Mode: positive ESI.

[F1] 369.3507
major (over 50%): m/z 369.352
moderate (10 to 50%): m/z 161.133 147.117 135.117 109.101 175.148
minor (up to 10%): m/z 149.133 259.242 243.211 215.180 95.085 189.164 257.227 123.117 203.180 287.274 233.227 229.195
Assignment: Ion formula C27H45+; adduct and structure open. Class: Steroids and steroid derivatives. tR 1648 s.
Annotated peaks: 95.085 C7H11+; 109.101 C8H13+; 123.117 C9H15+; 135.117 C10H15+; 147.117 C11H15+; 149.133 C11H17+; 161.133 C12H17+; 175.148 C13H19+; 189.164 C14H21+; 203.180 C15H23+; 215.180 C16H23+; 229.195 C17H25+; 233.227 C17H29+; 243.211 C18H27+; 257.227 C19H29+; 259.242 C19H31+; 287.274 C21H35+ (C6H10 lost); 369.352 C27H45+ (precursor)

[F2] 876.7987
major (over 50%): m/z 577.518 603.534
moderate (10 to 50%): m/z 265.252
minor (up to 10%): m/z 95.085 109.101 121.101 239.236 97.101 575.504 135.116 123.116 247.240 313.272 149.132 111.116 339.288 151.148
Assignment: [M+NH4]+ of TG 52:2, C55H102O6 (rule-based lipid annotation). Only the total of carbons and double bonds is known. tR 1685 s.
Annotated peaks: 95.085 C7H11+; 97.101 C7H13+; 109.101 C8H13+; 121.101 C9H13+; 135.116 C10H15+; 239.236 C16H31O+; 265.252 C18H33O+; 575.504 C37H67O4+; 577.518 C37H69O4+; 603.534 C39H71O4+

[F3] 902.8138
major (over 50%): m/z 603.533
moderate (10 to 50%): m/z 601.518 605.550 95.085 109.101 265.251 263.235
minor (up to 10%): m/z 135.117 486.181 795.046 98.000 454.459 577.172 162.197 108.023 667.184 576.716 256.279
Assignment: Lipid: TG 54:3 (C57H104O6, [M+NH4]+). Sum composition; the individual chains are not resolved. tR 1686 s.
Annotated peaks: 95.085 C7H11+; 109.101 C8H13+; 135.117 C10H15+; 601.518 C39H69O4+; 603.533 C39H71O4+; 605.550 C39H73O4+

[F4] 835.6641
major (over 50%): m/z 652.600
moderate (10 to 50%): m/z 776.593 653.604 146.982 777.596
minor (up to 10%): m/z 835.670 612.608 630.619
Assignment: [M+Na]+ of SM 42:2;O2, C47H93N2O6P. tR 1395 s.
Annotated peaks: 146.982 C2H5NaO4P+; 776.593 C44H84NNaO6P+ (C3H9N lost); 835.670 C47H93N2NaO6P+ (precursor)

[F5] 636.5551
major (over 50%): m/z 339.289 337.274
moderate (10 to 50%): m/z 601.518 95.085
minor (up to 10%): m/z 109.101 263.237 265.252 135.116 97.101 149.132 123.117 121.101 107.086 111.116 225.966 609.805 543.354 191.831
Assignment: [M+NH4]+ of DG 18:1_18:2, C39H70O5 (rule-based lipid annotation). tR 1338 s.
Annotated peaks: 95.085 C7H11+; 97.101 C7H13+; 109.101 C8H13+; 121.101 C9H13+; 123.117 C9H15+; 135.116 C10H15+; 149.132 C11H17+; 263.237 C18H31O+; 265.252 C18H33O+; 337.274 C21H37O3+; 339.289 C21H39O3+; 601.518 C39H69O4+ (H2O + NH3 lost)

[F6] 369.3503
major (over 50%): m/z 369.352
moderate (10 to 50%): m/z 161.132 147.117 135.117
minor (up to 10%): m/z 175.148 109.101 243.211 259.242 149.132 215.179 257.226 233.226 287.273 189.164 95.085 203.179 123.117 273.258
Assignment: Ion formula C27H45+; adduct and structure open. Class: Steroids and steroid derivatives. tR 1678 s.
Annotated peaks: 95.085 C7H11+; 109.101 C8H13+; 123.117 C9H15+; 135.117 C10H15+; 147.117 C11H15+; 149.132 C11H17+; 161.132 C12H17+; 175.148 C13H19+; 189.164 C14H21+; 203.179 C15H23+; 215.179 C16H23+; 233.226 C17H29+; 243.211 C18H27+; 257.226 C19H29+; 259.242 C19H31+; 273.258 C20H33+ (C7H12 lost); 287.273 C21H35+ (C6H10 lost); 369.352 C27H45+ (precursor)

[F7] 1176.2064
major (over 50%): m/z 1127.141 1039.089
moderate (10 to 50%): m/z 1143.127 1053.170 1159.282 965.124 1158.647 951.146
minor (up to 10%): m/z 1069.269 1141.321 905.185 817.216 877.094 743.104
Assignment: Unassigned. tR 1333 s.

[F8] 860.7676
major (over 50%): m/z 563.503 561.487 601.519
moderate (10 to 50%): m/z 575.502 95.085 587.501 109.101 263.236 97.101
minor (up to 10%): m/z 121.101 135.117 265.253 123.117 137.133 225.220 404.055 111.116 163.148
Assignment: [M+NH4]+ of TG 51:3, C54H98O6 (rule-based lipid annotation). Sum composition; the individual chains are not resolved. tR 1638 s.
Annotated peaks: 95.085 C7H11+; 97.101 C7H13+; 109.101 C8H13+; 111.116 C8H15+; 121.101 C9H13+; 123.117 C9H15+; 135.117 C10H15+; 137.133 C10H17+; 163.148 C12H19+; 263.236 C18H31O+; 265.253 C18H33O+; 561.487 C36H65O4+; 563.503 C36H67O4+; 575.502 C37H67O4+; 587.501 C38H67O4+; 601.519 C39H69O4+

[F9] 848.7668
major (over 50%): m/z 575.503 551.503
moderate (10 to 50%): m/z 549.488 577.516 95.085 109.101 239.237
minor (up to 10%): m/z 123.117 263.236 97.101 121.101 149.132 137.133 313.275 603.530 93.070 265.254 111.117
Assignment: Lipid: TG 50:2 (C53H98O6, [M+NH4]+). Sum composition; the individual chains are not resolved. tR 1657 s.
Annotated peaks: 95.085 C7H11+; 97.101 C7H13+; 109.101 C8H13+; 121.101 C9H13+; 123.117 C9H15+; 239.237 C16H31O+; 263.236 C18H31O+; 549.488 C35H65O4+; 551.503 C35H67O4+; 575.503 C37H67O4+

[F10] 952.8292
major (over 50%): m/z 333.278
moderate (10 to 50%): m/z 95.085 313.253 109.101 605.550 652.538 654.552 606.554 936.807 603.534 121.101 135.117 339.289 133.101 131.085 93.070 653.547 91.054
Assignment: Lipid: TG 58:6 (C61H106O6, [M+NH4]+). tR 1672 s.
Annotated peaks: 91.054 C7H7+; 93.070 C7H9+; 95.085 C7H11+; 109.101 C8H13+; 121.101 C9H13+; 131.085 C10H11+; 133.101 C10H13+; 135.117 C10H15+; 313.253 C22H33O+; 333.278 C22H37O2+; 339.289 C21H39O3+; 603.534 C39H71O4+; 605.550 C39H73O4+; 653.547 C43H73O4+

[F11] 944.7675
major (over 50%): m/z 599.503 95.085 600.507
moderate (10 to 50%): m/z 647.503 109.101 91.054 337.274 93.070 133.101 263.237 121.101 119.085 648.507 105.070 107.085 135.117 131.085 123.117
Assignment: triacylglycerol; TG 58:10; C61H98O6; [M+NH4]+. tR 1580 s.
Annotated peaks: 91.054 C7H7+; 93.070 C7H9+; 95.085 C7H11+; 105.070 C8H9+; 107.085 C8H11+; 109.101 C8H13+; 119.085 C9H11+; 121.101 C9H13+; 123.117 C9H15+; 131.085 C10H11+; 133.101 C10H13+; 135.117 C10H15+; 263.237 C18H31O+; 337.274 C21H37O3+; 599.503 C39H67O4+; 647.503 C43H67O4+

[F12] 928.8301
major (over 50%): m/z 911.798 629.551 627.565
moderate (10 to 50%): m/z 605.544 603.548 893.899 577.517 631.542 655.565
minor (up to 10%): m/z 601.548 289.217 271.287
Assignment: Lipid: TG 56:4 (C59H106O6, [M+NH4]+). tR 1691 s.
Annotated peaks: 289.217 C19H29O2+; 577.517 C37H69O4+; 629.551 C41H73O4+; 655.565 C43H75O4+

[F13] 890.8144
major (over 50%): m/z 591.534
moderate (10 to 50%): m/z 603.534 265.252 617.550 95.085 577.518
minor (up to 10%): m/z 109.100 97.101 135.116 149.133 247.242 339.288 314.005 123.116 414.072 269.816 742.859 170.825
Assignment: Lipid: TG 53:2 (C56H104O6, [M+NH4]+). tR 1691 s.
Annotated peaks: 95.085 C7H11+; 97.101 C7H13+; 109.100 C8H13+; 135.116 C10H15+; 149.133 C11H17+; 247.242 C18H31+; 265.252 C18H33O+; 339.288 C21H39O3+; 577.518 C37H69O4+; 591.534 C38H71O4+; 603.534 C39H71O4+; 617.550 C40H73O4+

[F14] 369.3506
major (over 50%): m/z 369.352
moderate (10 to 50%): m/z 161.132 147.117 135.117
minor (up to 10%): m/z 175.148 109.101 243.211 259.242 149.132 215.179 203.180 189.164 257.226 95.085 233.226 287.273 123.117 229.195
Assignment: Ion formula C27H45+; adduct and structure open. Class: Steroids and steroid derivatives. tR 1668 s.
Annotated peaks: 95.085 C7H11+; 109.101 C8H13+; 123.117 C9H15+; 135.117 C10H15+; 147.117 C11H15+; 149.132 C11H17+; 161.132 C12H17+; 175.148 C13H19+; 189.164 C14H21+; 203.180 C15H23+; 215.179 C16H23+; 229.195 C17H25+; 233.226 C17H29+; 243.211 C18H27+; 257.226 C19H29+; 259.242 C19H31+; 287.273 C21H35+ (C6H10 lost); 369.352 C27H45+ (precursor)

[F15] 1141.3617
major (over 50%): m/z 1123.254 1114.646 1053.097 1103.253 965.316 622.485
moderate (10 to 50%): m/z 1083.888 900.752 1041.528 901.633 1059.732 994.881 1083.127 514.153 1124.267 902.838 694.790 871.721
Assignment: Not annotated. tR 1425 s.

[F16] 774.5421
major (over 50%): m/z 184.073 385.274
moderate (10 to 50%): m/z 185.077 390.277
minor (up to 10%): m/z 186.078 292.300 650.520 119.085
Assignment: Ion formula C45H77NO7P+; adduct and structure open. Class: Glycerophospholipids. tR 1179 s.
Annotated peaks: 184.073 C5H15NO4P+; 292.300 C20H38N+; 385.274 C25H37O3+; 390.277 C20H41NO4P+

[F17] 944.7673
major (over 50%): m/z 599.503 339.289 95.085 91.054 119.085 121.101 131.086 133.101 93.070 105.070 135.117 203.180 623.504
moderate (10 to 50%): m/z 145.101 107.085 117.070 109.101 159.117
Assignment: Level 3: TG 58:10 | C61H98O6 | [M+NH4]+. Only the total of carbons and double bonds is known. tR 1591 s.
Annotated peaks: 91.054 C7H7+; 93.070 C7H9+; 95.085 C7H11+; 105.070 C8H9+; 107.085 C8H11+; 109.101 C8H13+; 117.070 C9H9+; 119.085 C9H11+; 121.101 C9H13+; 131.086 C10H11+; 133.101 C10H13+; 135.117 C10H15+; 145.101 C11H13+; 159.117 C12H15+; 203.180 C15H23+; 339.289 C21H39O3+; 599.503 C39H67O4+; 623.504 C41H67O4+

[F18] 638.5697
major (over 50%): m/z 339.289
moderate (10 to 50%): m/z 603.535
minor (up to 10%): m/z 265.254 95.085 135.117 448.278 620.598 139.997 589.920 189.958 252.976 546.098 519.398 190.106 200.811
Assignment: Level 3: DG 18:1_18:1 | C39H72O5 | [M+NH4]+. Double-bond positions are not determined. tR 1392 s.
Annotated peaks: 95.085 C7H11+; 135.117 C10H15+; 339.289 C21H39O3+; 603.535 C39H71O4+ (H2O + NH3 lost)

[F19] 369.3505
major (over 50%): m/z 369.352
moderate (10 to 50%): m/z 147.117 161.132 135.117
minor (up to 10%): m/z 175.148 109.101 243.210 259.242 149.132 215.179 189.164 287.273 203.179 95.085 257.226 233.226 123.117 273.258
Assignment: Ion formula C27H45+; adduct and structure open. Class: Steroids and steroid derivatives. tR 1687 s.
Annotated peaks: 95.085 C7H11+; 109.101 C8H13+; 123.117 C9H15+; 135.117 C10H15+; 147.117 C11H15+; 149.132 C11H17+; 161.132 C12H17+; 175.148 C13H19+; 189.164 C14H21+; 203.179 C15H23+; 215.179 C16H23+; 233.226 C17H29+; 243.210 C18H27+; 257.226 C19H29+; 259.242 C19H31+; 273.258 C20H33+ (C7H12 lost); 287.273 C21H35+ (C6H10 lost); 369.352 C27H45+ (precursor)

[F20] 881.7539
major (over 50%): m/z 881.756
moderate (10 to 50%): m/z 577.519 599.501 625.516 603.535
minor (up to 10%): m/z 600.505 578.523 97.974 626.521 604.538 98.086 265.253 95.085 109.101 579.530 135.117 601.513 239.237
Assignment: Likely formula C55H102O6 ([M+Na]+, ion C55H102NaO6+). Class: Glycerolipids. tR 1683 s.
Annotated peaks: 95.085 C7H11+; 109.101 C8H13+; 135.117 C10H15+; 239.237 C16H31O+; 265.253 C18H33O+; 577.519 C37H69O4+; 579.530 C35H72NaO4+; 625.516 C39H70NaO4+; 881.756 C55H102NaO6+ (precursor)

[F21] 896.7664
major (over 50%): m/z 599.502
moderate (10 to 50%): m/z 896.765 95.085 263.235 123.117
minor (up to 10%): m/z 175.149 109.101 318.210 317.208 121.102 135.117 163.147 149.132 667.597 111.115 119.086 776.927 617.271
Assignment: [M+NH4]+ of TG 54:6, C57H98O6 (rule-based lipid annotation). tR 1600 s.
Annotated peaks: 95.085 C7H11+; 109.101 C8H13+; 119.086 C9H11+; 121.102 C9H13+; 123.117 C9H15+; 135.117 C10H15+; 149.132 C11H17+; 163.147 C12H19+; 175.149 C13H19+; 599.502 C39H67O4+; 896.765 C57H102NO6+ (precursor)

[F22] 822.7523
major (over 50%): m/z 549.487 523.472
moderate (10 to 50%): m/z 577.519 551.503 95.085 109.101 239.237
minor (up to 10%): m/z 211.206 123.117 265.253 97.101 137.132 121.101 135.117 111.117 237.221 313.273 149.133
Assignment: [M+NH4]+ of TG 48:1, C51H96O6 (rule-based lipid annotation). tR 1651 s.
Annotated peaks: 95.085 C7H11+; 97.101 C7H13+; 109.101 C8H13+; 111.117 C8H15+; 121.101 C9H13+; 123.117 C9H15+; 135.117 C10H15+; 137.132 C10H17+; 211.206 C14H27O+; 239.237 C16H31O+; 265.253 C18H33O+; 523.472 C33H63O4+; 549.487 C35H65O4+; 551.503 C35H67O4+; 577.519 C37H69O4+

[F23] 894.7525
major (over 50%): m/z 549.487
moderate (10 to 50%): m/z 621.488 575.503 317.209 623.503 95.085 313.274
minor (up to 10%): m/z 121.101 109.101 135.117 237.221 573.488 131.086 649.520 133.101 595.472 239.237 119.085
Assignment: Level 3: TG 54:7 | C57H96O6 | [M+NH4]+. tR 1601 s.
Annotated peaks: 95.085 C7H11+; 109.101 C8H13+; 119.085 C9H11+; 121.101 C9H13+; 131.086 C10H11+; 133.101 C10H13+; 135.117 C10H15+; 237.221 C16H29O+; 239.237 C16H31O+; 313.274 C19H37O3+; 549.487 C35H65O4+; 573.488 C37H65O4+; 575.503 C37H67O4+; 595.472 C39H63O4+; 621.488 C41H65O4+; 623.503 C41H67O4+; 649.520 C43H69O4+

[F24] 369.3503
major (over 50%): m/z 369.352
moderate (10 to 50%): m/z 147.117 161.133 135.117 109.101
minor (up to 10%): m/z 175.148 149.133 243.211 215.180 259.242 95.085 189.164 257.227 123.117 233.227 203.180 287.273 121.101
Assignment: Ion formula C27H45+; adduct and structure open. Class: Steroids and steroid derivatives. tR 1659 s.
Annotated peaks: 95.085 C7H11+; 109.101 C8H13+; 121.101 C9H13+; 123.117 C9H15+; 135.117 C10H15+; 147.117 C11H15+; 149.133 C11H17+; 161.133 C12H17+; 175.148 C13H19+; 189.164 C14H21+; 203.180 C15H23+; 215.180 C16H23+; 233.227 C17H29+; 243.211 C18H27+; 257.227 C19H29+; 259.242 C19H31+; 287.273 C21H35+ (C6H10 lost); 369.352 C27H45+ (precursor)

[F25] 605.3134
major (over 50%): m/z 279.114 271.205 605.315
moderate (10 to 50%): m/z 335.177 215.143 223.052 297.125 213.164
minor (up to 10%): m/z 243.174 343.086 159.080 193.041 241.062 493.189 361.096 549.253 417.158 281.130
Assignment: Neutral formula C33H50O6P2 ([M+H]+); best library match Bis (2,4-di-tert-butylphenyl) pentaerythritol diphosphite, SMILES CC(C)(C)c1ccc(OP2OCC3(CO2)COP(Oc2ccc(C(C)(C)C)cc2C(C)(C)C)OC3)c(C(C)(C)C)c1. Isomers are not excluded. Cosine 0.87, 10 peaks. tR 1211 s.
Annotated peaks: 159.080 C11H11O+; 213.164 C16H21+; 215.143 C15H19O+; 223.052 C11H12O3P+; 243.174 C17H23O+; 271.205 C19H27O+; 279.114 C15H20O3P+; 335.177 C19H28O3P+; 605.315 C33H51O6P2+ (precursor)

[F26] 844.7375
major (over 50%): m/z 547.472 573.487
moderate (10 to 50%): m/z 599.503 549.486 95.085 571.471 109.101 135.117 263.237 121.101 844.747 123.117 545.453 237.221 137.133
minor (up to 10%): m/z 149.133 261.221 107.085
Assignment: Level 3: TG 50:4 | C53H94O6 | [M+NH4]+. Sum composition; the individual chains are not resolved. tR 1598 s.
Annotated peaks: 95.085 C7H11+; 107.085 C8H11+; 109.101 C8H13+; 121.101 C9H13+; 123.117 C9H15+; 135.117 C10H15+; 137.133 C10H17+; 149.133 C11H17+; 237.221 C16H29O+; 261.221 C18H29O+; 263.237 C18H31O+; 545.453 C35H61O4+; 547.472 C35H63O4+; 549.486 C35H65O4+; 571.471 C37H63O4+; 573.487 C37H65O4+; 599.503 C39H67O4+; 844.747 C53H98NO6+ (precursor)

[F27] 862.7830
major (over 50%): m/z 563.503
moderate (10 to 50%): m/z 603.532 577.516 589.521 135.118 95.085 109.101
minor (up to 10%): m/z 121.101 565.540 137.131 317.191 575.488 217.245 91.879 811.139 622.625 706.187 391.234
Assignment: [M+NH4]+ of TG 51:2, C54H100O6 (rule-based lipid annotation). tR 1664 s.
Annotated peaks: 95.085 C7H11+; 109.101 C8H13+; 121.101 C9H13+; 135.118 C10H15+; 137.131 C10H17+; 563.503 C36H67O4+; 577.516 C37H69O4+; 603.532 C39H71O4+

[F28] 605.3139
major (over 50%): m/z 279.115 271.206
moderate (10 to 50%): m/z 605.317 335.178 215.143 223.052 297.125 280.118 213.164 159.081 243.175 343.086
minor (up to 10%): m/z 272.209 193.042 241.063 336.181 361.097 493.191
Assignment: Level 3: C33H50O6P2 | [M+H]+ | Bis (2,4-di-tert-butylphenyl) pentaerythritol diphosphite or isomer | CC(C)(C)c1ccc(OP2OCC3(CO2)COP(Oc2ccc(C(C)(C)C)cc2C(C)(C)C)OC3)c(C(C)(C)C)c1. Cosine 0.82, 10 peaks. tR 1202 s.
Annotated peaks: 159.081 C11H11O+; 213.164 C16H21+; 215.143 C15H19O+; 223.052 C11H12O3P+; 243.175 C17H23O+; 271.206 C19H27O+; 279.115 C15H20O3P+; 335.178 C19H28O3P+; 605.317 C33H51O6P2+ (precursor)

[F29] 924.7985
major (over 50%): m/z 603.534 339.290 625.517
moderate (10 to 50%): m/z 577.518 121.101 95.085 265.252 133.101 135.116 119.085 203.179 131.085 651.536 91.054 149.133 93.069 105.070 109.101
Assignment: triacylglycerol; TG 56:6; C59H102O6; [M+NH4]+. tR 1645 s.
Annotated peaks: 91.054 C7H7+; 93.069 C7H9+; 95.085 C7H11+; 105.070 C8H9+; 109.101 C8H13+; 119.085 C9H11+; 121.101 C9H13+; 131.085 C10H11+; 133.101 C10H13+; 135.116 C10H15+; 149.133 C11H17+; 203.179 C15H23+; 265.252 C18H33O+; 339.290 C21H39O3+; 577.518 C37H69O4+; 603.534 C39H71O4+; 625.517 C41H69O4+; 651.536 C43H71O4+

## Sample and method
Organism or sample type: Homo sapiens
This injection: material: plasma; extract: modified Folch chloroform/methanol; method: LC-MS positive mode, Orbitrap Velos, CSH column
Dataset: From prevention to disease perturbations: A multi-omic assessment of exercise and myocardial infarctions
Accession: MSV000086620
